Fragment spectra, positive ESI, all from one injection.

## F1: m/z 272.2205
69.0695 7 C5H9+ / 81.0694 8 C6H9+ / 83.0850 5 C6H11+ / 95.0849 14 C7H11+ / 109.1005 10 C8H13+ / 121.1004 7 C9H13+ / 135.1159 8 C10H15+ / 152.1425 7 C10H18N+ / 162.1352 5 / 190.1298 7 / 191.1782 8 C14H23+ / 195.1369 11 C12H19O2+ / 208.1401 12 / 208.2047 15 C14H26N+ / 226.2150 6 C14H28NO+ / 241.1418 9 / 254.2099 100 C15H28NO2+ / 255.1575 7
Annotation: Likely formula C15H29NO3 ([M+H]+, ion C15H30NO3+). Eluted at 495 s.

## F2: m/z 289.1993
81.0694 11 C6H9+ / 95.0849 11 C7H11+ / 109.0642 9 C7H9O+ / 111.0434 15 C6H7O2+ / 115.0746 11 C6H11O2+ / 119.0849 9 C9H11+ / 123.0797 12 C8H11O+ / 133.1004 11 C10H13+ / 147.1160 16 C11H15+ / 149.0590 11 C9H9O2+ / 161.1315 35 C12H17+ / 171.1158 21 C13H15+ / 179.1420 11 C12H19O+ / 189.1263 54 C13H17O+ / 207.1368 100 C13H19O2+ / 229.1208 10 / 239.1626 40 C14H23O3+ / 271.1676 19
Annotation: Likely formula C15H28O5 ([M+H]+, ion C15H29O5+). Eluted at 496 s.

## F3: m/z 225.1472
57.0698 11 C4H9+ / 79.0538 18 C6H7+ / 81.0694 17 C6H9+ / 85.0279 9 C4H5O2+ / 85.0643 23 C5H9O+ / 91.0537 19 C7H7+ / 95.0850 29 C7H11+ / 123.0797 28 C8H11O+ / 133.1004 9 C10H13+ / 141.0902 100 C8H13O2+ / 147.1160 14 C11H15+ / 151.1109 82 C10H15O+ / 161.1315 15 C12H17+ / 165.1265 29 C11H17O+ / 179.1420 30 C12H19O+ / 193.1213 29 C12H17O2+ / 207.1368 46 C13H19O2+ / 225.1473 14 C13H21O3+ precursor
Annotation: The ion is C13H21O3+. Eluted at 496 s.

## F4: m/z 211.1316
69.0695 11 C5H9+ / 81.0695 16 C6H9+ / 95.0849 25 C7H11+ / 105.0693 7 C8H9+ / 107.0850 8 C8H11+ / 109.0642 7 C7H9O+ / 113.0954 7 C7H13O+ / 119.0849 8 C9H11+ / 123.1161 10 C9H15+ / 133.1003 8 C10H13+ / 135.1160 9 C10H15+ / 137.0954 9 C9H13O+ / 147.1160 11 C11H15+ / 165.1264 11 C11H17O+ / 175.1470 11 / 179.1056 8 C11H15O2+ / 183.1370 100 C11H19O2+ / 211.1312 9 C12H19O3+ precursor
Annotation: The ion is C12H19O3+. Eluted at 496 s.

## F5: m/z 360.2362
57.0699 6 C4H9+ / 69.0697 5 C5H9+ / 71.0851 5 C5H11+ / 81.0694 7 C6H9+ / 90.0544 17 / 93.0693 4 / 95.0850 7 C7H11+ / 99.0797 4 C6H11O+ / 109.1006 7 C8H13+ / 121.1003 5 C9H13+ / 141.1267 5 C9H17O+ / 147.1160 4 C11H15+ / 237.1837 11 C15H25O2+ / 247.1680 5 C16H23O2+ / 265.1784 55 C16H25O3+ / 275.1626 5 C17H23O3+ / 279.1580 14 C16H23O4+ / 293.1731 100 C17H25O4+
Annotation: The ion is C18H34NO6+. Eluted at 496 s.

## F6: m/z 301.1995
67.0540 22 C5H7+ / 81.0694 47 C6H9+ / 83.0850 17 C6H11+ / 93.0694 16 C7H9+ / 95.0850 48 C7H11+ / 107.0849 25 C8H11+ / 109.1006 32 C8H13+ / 119.0848 15 C9H11+ / 121.1005 40 C9H13+ / 131.0847 18 C10H11+ / 145.1004 18 C11H13+ / 149.1317 32 C11H17+ / 167.1420 16 C11H19O+ / 187.1471 100 C14H19+ / 205.1576 75 C14H21O+ / 223.1676 15 C14H23O2+ / 237.1837 34 C15H25O2+ / 283.1671 45
Annotation: Likely formula C16H28O5 ([M+H]+, ion C16H29O5+). Eluted at 496 s.

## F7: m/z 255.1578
69.0696 34 C5H9+ / 81.0694 34 C6H9+ / 93.0693 32 C7H9+ / 95.0849 49 C7H11+ / 107.0849 35 C8H11+ / 109.1006 43 C8H13+ / 121.1006 34 C9H13+ / 135.0797 21 C9H11O+ / 135.1160 28 C10H15+ / 149.1316 38 C11H17+ / 159.1159 33 C12H15+ / 177.1264 83 C12H17O+ / 195.1371 73 C12H19O2+ / 195.1563 25 / 205.1212 56 C13H17O2+ / 219.1368 27 C14H19O2+ / 223.1315 38 C13H19O3+ / 241.1419 100 C13H21O4+
Annotation: The ion is C14H23O4+. Eluted at 497 s.

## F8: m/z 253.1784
95.0849 60 C7H11+ / 107.0849 56 C8H11+ / 109.1006 74 C8H13+ / 119.0848 59 C9H11+ / 121.1004 56 C9H13+ / 123.0797 44 C8H11O+ / 123.1161 65 C9H15+ / 125.0954 62 C8H13O+ / 133.1005 53 C10H13+ / 137.0954 66 C9H13O+ / 147.1159 45 C11H15+ / 155.1057 45 C9H15O2+ / 175.1472 65 C13H19+ / 177.1264 42 C12H17O+ / 193.1214 52 C12H17O2+ / 193.1576 59 C13H21O+ / 221.1161 79 / 235.1677 100 C15H23O2+
Annotation: The ion is C15H25O3+. Eluted at 497 s.

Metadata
Source given for the study: environmental samples
Study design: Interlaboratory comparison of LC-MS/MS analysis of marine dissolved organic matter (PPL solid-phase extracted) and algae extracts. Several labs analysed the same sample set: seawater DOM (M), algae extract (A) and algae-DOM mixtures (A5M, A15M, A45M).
Material: algae extract 45% in marine DOM
Method: laboratory 30
Extract: PPL solid-phase extraction
Project: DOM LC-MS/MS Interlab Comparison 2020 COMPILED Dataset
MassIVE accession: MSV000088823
